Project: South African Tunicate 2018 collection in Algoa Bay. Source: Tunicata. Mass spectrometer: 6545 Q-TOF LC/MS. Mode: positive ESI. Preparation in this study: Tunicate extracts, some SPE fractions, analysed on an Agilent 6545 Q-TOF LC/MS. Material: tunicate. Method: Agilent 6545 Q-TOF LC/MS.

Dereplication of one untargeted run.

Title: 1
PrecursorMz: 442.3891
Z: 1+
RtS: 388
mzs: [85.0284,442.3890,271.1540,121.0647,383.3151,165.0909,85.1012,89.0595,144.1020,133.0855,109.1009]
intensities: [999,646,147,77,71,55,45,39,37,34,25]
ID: Lipid: CAR 19:0 (C26H51NO4, [M+H]+). Branching and the place of the chain on the backbone are not determined.
Peaks: 442.3890: C26H52NO4+ (precursor) | 383.3151: C23H43O4+ (loss of C3H9N) | 165.0909: C10H13O2+ | 121.0647: C8H9O+ | 85.1012: C6H13+ | 85.0284: C4H5O2+

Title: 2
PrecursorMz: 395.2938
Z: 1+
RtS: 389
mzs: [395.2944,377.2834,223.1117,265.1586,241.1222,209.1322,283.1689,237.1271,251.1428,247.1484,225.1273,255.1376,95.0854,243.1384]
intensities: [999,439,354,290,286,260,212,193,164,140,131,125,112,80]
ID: Best ion formula, uncertain: C27H39O2+. Confidence 0.50.
Peaks: 395.2944: C27H39O2+ (precursor) | 377.2834: C27H37O+ (loss of H2O) | 283.1689: C19H23O2+ | 265.1586: C19H21O+ | 255.1376: C17H19O2+ | 251.1428: C18H19O+ | 243.1384: C16H19O2+ | 241.1222: C16H17O2+ | 237.1271: C17H17O+ | 225.1273: C16H17O+ | 223.1117: C16H15O+ | 209.1322: C16H17+ | 95.0854: C7H11+

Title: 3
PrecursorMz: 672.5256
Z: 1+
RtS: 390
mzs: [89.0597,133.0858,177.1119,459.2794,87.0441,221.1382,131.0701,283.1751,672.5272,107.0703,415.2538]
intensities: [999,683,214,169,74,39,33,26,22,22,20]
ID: Ion C34H74NO11+, likely [M+NH4]+ of C34H70O11; structure open. Confidence 0.93.
Peaks: 672.5272: C34H74NO11+ (precursor) | 459.2794: C20H43O11+ | 177.1119: C8H17O4+ | 133.0858: C6H13O3+ | 89.0597: C4H9O2+ | 87.0441: C4H7O2+
Ranked candidates for C34H70O11 [M+NH4]+: CCCCCCCCCCCCCCOCCOCCOCCOCCOCCOCCOCCOCCOCCOCCO, p=28% | CCCCCCCCCCCCC(C)OCCOCCOCCOCCOCCOCCOCCOCCOCCOCCO (in silico), p=5% | none of these, p=67%
